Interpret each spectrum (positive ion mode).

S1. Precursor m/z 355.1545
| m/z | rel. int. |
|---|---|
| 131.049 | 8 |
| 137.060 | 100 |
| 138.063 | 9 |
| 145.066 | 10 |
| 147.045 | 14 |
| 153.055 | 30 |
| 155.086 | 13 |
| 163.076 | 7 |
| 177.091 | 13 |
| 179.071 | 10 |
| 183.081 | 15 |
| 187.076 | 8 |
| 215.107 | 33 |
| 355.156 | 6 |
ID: The ion is C21H23O5+. Observed at 4.9 min.
Annotated peaks: 131.049 C9H7O+; 145.066 C10H9O+; 147.045 C9H7O2+; 153.055 C8H9O3+; 155.086 C12H11+; 163.076 C10H11O2+; 177.091 C11H13O2+; 179.071 C10H11O3+; 183.081 C13H11O+; 187.076 C12H11O2+; 215.107 C14H15O2+; 355.156 C21H23O5+ precursor

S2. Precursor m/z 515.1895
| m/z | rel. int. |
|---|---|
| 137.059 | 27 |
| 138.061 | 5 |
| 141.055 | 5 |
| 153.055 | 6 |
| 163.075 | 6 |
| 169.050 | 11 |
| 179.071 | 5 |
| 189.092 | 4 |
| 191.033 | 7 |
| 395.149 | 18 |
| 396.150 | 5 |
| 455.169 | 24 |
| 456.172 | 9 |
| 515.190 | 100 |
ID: Ion C25H32NaO10+, likely [M+Na]+ of C25H32O10; structure open. Likely class: Diarylheptanoids. Observed at 4.9 min.
Annotated peaks: 141.055 C7H9O3+; 153.055 C8H9O3+; 163.075 C10H11O2+; 169.050 C8H9O4+; 179.071 C10H11O3+; 189.092 C12H13O2+; 191.033 C8H8NaO4+; 455.169 C23H28NaO8+; 515.190 C25H32NaO10+ precursor

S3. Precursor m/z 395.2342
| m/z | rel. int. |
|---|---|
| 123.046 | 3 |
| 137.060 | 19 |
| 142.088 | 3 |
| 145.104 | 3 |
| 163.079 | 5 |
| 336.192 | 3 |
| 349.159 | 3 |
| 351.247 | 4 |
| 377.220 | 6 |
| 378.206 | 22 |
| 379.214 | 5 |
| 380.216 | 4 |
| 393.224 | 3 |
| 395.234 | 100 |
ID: The ion is C24H31N2O3+. Observed at 4.9 min.
Annotated peaks: 378.206 C24H28NO3+; 379.214 C24H29NO3+•; 395.234 C24H31N2O3+ precursor

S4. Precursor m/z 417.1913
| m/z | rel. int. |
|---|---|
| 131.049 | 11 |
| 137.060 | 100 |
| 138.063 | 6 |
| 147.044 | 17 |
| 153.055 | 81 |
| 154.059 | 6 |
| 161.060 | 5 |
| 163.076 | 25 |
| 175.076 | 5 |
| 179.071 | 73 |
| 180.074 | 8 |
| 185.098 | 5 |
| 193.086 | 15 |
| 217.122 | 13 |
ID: The ion is C23H29O7+. Likely class: Diarylheptanoids. Observed at 5.0 min.
Annotated peaks: 131.049 C9H7O+; 147.044 C9H7O2+; 153.055 C8H9O3+; 161.060 C10H9O2+; 163.076 C10H11O2+; 175.076 C11H11O2+; 179.071 C10H11O3+; 185.098 C13H13O+; 193.086 C11H13O3+

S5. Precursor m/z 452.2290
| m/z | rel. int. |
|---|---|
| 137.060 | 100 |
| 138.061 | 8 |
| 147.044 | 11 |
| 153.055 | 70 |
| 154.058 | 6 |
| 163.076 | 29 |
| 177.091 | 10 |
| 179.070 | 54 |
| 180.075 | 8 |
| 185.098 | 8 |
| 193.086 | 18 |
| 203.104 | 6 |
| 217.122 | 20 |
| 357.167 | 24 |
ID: Ion C23H34NO8+, likely [M+NH4]+ of C23H30O8; structure open. Observed at 5.0 min.
Annotated peaks: 147.044 C9H7O2+; 153.055 C8H9O3+; 163.076 C10H11O2+; 177.091 C11H13O2+; 179.070 C10H11O3+; 185.098 C13H13O+; 193.086 C11H13O3+

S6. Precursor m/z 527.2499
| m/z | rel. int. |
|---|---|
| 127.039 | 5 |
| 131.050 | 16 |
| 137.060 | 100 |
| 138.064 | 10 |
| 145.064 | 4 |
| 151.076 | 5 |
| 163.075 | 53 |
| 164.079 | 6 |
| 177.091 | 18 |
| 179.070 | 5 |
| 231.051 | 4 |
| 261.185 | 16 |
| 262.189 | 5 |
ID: The ion is C26H39O11+. Observed at 5.0 min.
Annotated peaks: 127.039 C6H7O3+; 131.050 C9H7O+; 151.076 C9H11O2+; 163.075 C10H11O2+; 177.091 C11H13O2+; 231.051 C9H11O7+; 261.185 C17H25O2+

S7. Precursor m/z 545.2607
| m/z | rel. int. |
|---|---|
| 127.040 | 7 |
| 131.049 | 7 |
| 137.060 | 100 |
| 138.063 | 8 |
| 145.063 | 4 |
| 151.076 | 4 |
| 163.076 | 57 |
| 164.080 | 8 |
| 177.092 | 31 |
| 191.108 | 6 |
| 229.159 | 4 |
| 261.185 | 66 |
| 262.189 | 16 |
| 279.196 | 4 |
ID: The ion is C26H41O12+. Another ion of the same compound would help confirm this. Observed at 5.0 min.
Annotated peaks: 127.040 C6H7O3+; 131.049 C9H7O+; 151.076 C9H11O2+; 163.076 C10H11O2+; 177.092 C11H13O2+; 191.108 C12H15O2+; 229.159 C16H21O+; 261.185 C17H25O2+

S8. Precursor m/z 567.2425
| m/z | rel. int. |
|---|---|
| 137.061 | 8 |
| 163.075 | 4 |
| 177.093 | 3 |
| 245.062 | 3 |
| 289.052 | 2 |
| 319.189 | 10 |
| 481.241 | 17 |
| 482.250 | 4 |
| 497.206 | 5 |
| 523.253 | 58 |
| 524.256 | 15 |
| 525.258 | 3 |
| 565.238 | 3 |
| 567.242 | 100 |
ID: Ion C26H40NaO12+, likely [M+Na]+ of C26H40O12; structure open. Observed at 5.0 min.
Annotated peaks: 319.189 C17H28NaO4+; 481.241 C23H38NaO9+; 523.253 C25H40NaO10+

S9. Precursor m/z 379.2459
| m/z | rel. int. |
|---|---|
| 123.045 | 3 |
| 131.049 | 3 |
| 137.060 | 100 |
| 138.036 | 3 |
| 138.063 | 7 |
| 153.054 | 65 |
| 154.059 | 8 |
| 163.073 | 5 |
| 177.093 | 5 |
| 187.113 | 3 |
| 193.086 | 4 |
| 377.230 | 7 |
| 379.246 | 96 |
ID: Not annotated. Observed at 5.1 min.

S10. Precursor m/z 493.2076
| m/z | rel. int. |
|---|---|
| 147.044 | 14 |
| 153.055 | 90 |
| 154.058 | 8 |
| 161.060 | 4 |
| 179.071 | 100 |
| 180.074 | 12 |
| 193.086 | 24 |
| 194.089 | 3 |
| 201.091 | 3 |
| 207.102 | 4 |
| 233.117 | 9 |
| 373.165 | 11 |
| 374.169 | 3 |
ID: Ion C25H33O10+, likely [M+H]+ of C25H32O10; structure open. Observed at 5.1 min.
Structure candidates for C25H32O10 [M+H]+, most likely first: COc1cc(CCC(CC(CCc2cc(O)c(O)c(OC)c2)OC(C)=O)OC(C)=O)cc(O)c1O (in silico) 11%; COc1cc(CCC(CC(CCc2ccc(O)c(OC)c2O)OC(C)=O)OC(C)=O)cc(O)c1O 5%; none of these 84%
Annotated peaks: 147.044 C9H7O2+; 153.055 C8H9O3+; 179.071 C10H11O3+; 193.086 C11H13O3+; 233.117 C14H17O3+; 373.165 C21H25O6+

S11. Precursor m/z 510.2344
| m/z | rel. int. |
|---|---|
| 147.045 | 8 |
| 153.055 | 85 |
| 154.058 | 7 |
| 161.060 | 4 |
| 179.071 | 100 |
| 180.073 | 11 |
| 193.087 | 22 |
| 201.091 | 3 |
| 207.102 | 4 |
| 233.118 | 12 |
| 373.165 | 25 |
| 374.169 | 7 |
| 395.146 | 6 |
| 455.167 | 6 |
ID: Ion C25H36NO10+, likely [M+NH4]+ of C25H32O10; structure open. Likely class: Diarylheptanoids. Observed at 5.1 min.
Structure candidates for C25H32O10 [M+NH4]+, most likely first: COc1cc(CCC(CC(CCc2cc(O)c(O)c(OC)c2)OC(C)=O)OC(C)=O)cc(O)c1O (in silico) 7%; COc1cc(CCC(CC(CCc2ccc(O)c(OC)c2O)OC(C)=O)OC(C)=O)cc(O)c1O 6%; none of these 87%
Annotated peaks: 147.045 C9H7O2+; 153.055 C8H9O3+; 179.071 C10H11O3+; 193.087 C11H13O3+; 207.102 C12H15O3+; 233.118 C14H17O3+; 373.165 C21H25O6+

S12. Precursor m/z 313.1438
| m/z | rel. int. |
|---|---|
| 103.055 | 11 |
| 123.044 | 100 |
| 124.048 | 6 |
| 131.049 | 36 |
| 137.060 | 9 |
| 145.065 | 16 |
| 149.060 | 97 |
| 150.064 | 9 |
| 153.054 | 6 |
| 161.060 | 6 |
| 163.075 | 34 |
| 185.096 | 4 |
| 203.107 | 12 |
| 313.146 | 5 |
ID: The ion is C19H21O4+. Observed at 5.1 min.
Annotated peaks: 103.055 C8H7+; 123.044 C7H7O2+; 131.049 C9H7O+; 145.065 C10H9O+; 149.060 C9H9O2+; 161.060 C10H9O2+; 163.075 C10H11O2+; 185.096 C13H13O+; 203.107 C13H15O2+; 313.146 C19H21O4+ precursor

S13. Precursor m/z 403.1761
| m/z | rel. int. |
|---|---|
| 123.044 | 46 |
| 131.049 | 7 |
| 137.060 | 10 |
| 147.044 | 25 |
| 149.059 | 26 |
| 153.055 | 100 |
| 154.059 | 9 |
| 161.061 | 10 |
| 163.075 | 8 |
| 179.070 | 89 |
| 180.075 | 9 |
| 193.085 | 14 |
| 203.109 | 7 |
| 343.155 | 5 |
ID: Ion C22H27O7+, likely [M+H]+ of C22H26O7; structure open. Likely class: Diarylheptanoids. Observed at 5.2 min.
Structure candidates for C22H28O8 [M+H-H2O]+, most likely first: COc1cc(CCC(CC(O)CCc2ccc(O)c(O)c2)OC(C)=O)cc(O)c1O 13%; COc1cc(CCC(O)CC(CCc2ccc(O)c(O)c2)OC(C)=O)cc(O)c1O 8%; none of these 79%
Annotated peaks: 123.044 C7H7O2+; 131.049 C9H7O+; 147.044 C9H7O2+; 149.059 C9H9O2+; 153.055 C8H9O3+; 161.061 C10H9O2+; 163.075 C10H11O2+; 179.070 C10H11O3+; 343.155 C20H23O5+

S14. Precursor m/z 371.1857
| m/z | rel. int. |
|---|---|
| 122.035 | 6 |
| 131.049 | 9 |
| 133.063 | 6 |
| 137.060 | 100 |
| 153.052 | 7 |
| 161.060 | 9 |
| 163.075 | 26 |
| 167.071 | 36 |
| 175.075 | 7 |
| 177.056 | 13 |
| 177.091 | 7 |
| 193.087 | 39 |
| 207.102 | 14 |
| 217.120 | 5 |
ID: The ion is C22H27O5+. Observed at 5.3 min.
Annotated peaks: 131.049 C9H7O+; 161.060 C10H9O2+; 163.075 C10H11O2+; 167.071 C9H11O3+; 175.075 C11H11O2+; 177.056 C10H9O3+; 177.091 C11H13O2+; 193.087 C11H13O3+; 207.102 C12H15O3+

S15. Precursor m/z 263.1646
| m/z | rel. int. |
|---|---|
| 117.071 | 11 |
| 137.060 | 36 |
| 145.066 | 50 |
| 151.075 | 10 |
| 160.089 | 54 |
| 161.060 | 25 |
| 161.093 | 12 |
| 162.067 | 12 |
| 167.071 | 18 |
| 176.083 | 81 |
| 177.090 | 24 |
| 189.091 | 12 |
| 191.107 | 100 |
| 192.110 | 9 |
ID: The ion is C16H23O3+. Observed at 5.3 min.
Annotated peaks: 117.071 C9H9+; 145.066 C10H9O+; 160.089 C11H12O+•; 161.060 C10H9O2+; 167.071 C9H11O3+; 176.083 C11H12O2+•; 191.107 C12H15O2+

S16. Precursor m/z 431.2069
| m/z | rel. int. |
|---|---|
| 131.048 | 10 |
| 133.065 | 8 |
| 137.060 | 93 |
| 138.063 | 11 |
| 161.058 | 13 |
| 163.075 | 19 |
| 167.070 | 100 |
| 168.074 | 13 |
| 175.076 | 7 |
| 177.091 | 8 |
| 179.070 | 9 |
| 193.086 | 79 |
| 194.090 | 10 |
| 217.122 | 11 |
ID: The ion is C24H31O7+. Observed at 5.3 min.
Annotated peaks: 133.065 C9H9O+; 163.075 C10H11O2+; 167.070 C9H11O3+; 175.076 C11H11O2+; 177.091 C11H13O2+; 179.070 C10H11O3+; 193.086 C11H13O3+; 217.122 C14H17O2+

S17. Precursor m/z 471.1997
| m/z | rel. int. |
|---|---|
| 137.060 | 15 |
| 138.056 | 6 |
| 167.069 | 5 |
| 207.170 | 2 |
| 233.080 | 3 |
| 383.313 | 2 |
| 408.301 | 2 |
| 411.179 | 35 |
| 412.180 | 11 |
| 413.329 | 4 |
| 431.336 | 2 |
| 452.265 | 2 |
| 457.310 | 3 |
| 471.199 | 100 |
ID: The ion is C24H32NaO8+. Observed at 5.3 min.
Annotated peaks: 167.069 C7H12NaO3+; 411.179 C22H28NaO6+; 471.199 C24H32NaO8+ precursor

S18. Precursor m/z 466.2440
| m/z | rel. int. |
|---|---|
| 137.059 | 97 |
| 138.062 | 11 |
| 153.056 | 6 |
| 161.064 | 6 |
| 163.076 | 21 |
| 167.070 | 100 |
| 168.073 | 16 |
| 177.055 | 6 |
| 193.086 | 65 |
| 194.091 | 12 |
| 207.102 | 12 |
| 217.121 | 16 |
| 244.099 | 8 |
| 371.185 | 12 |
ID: Ion C24H36NO8+, likely [M+NH4]+ of C24H32O8; structure open. Observed at 5.3 min.
Structure candidates for C24H32O8 [M+NH4]+, most likely first: COc1cc(CCC(CC(O)CCc2cc(OC)c(O)c(OC)c2)OC(C)=O)ccc1O (in silico) 7%; COc1cc(CCC(O)CC(CCc2cc(OC)c(O)c(OC)c2)OC(C)=O)ccc1O (in silico) 3%; none of these 90%
Annotated peaks: 153.056 C8H9O3+; 163.076 C10H11O2+; 167.070 C9H11O3+; 177.055 C10H9O3+; 193.086 C11H13O3+; 207.102 C12H15O3+; 371.185 C22H27O5+

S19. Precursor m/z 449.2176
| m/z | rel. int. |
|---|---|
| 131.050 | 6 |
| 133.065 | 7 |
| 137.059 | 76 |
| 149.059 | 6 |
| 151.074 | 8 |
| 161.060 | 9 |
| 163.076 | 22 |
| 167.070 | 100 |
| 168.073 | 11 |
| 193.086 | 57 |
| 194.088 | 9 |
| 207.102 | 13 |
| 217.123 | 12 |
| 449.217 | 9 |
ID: Ion C24H33O8+, likely [M+H]+ of C24H32O8; structure open. Observed at 5.3 min.
Structure candidates for C24H32O8 [M+H]+, most likely first: COc1cc(CCC(CC(O)CCc2cc(OC)c(O)c(OC)c2)OC(C)=O)ccc1O (in silico) 7%; COc1cc(CCC(O)CC(CCc2cc(OC)c(O)c(OC)c2)OC(C)=O)ccc1O (in silico) 3%; none of these 90%
Annotated peaks: 131.050 C9H7O+; 133.065 C9H9O+; 161.060 C10H9O2+; 163.076 C10H11O2+; 167.070 C9H11O3+; 193.086 C11H13O3+; 207.102 C12H15O3+; 217.123 C14H17O2+; 449.217 C24H33O8+ precursor

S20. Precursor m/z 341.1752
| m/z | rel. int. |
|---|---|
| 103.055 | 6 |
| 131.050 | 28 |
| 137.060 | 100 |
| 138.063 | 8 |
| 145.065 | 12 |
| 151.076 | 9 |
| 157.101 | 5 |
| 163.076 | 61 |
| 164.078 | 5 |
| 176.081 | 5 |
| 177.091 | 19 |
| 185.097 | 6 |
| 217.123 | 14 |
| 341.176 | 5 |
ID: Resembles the [M+H-2H2O]+ spectrum of Secoisolariciresinol (COc1cc(CC(CO)C(CO)Cc2ccc(O)c(OC)c2)ccc1O, m/z 327.1591); the precursor differs by +CH2. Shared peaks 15, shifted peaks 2. Ion formula C21H25O4+. The link is tentative. Observed at 5.4 min.
Annotated peaks: 103.055 C8H7+; 131.050 C9H7O+; 145.065 C10H9O+; 151.076 C9H11O2+; 163.076 C10H11O2+; 177.091 C11H13O2+; 185.097 C13H13O+; 217.123 C14H17O2+; 341.176 C21H25O4+ precursor

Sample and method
Source given for the study: food metagenome
MS platform: maXis
Preparation in this study: Standard ethanol extraction; C18 reversed-phase UHPLC; Bruker maXis Impact Q-TOF, positive polarity LC-MS/MS.
Method: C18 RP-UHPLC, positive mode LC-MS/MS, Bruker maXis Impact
Extract: ethanol
Material: raw ginger
Dataset: GFOP - Food - Plate2 fruit vegetable
Keywords: Global FoodOmics, GFOP, Food, fruit, vegetable, microbiome
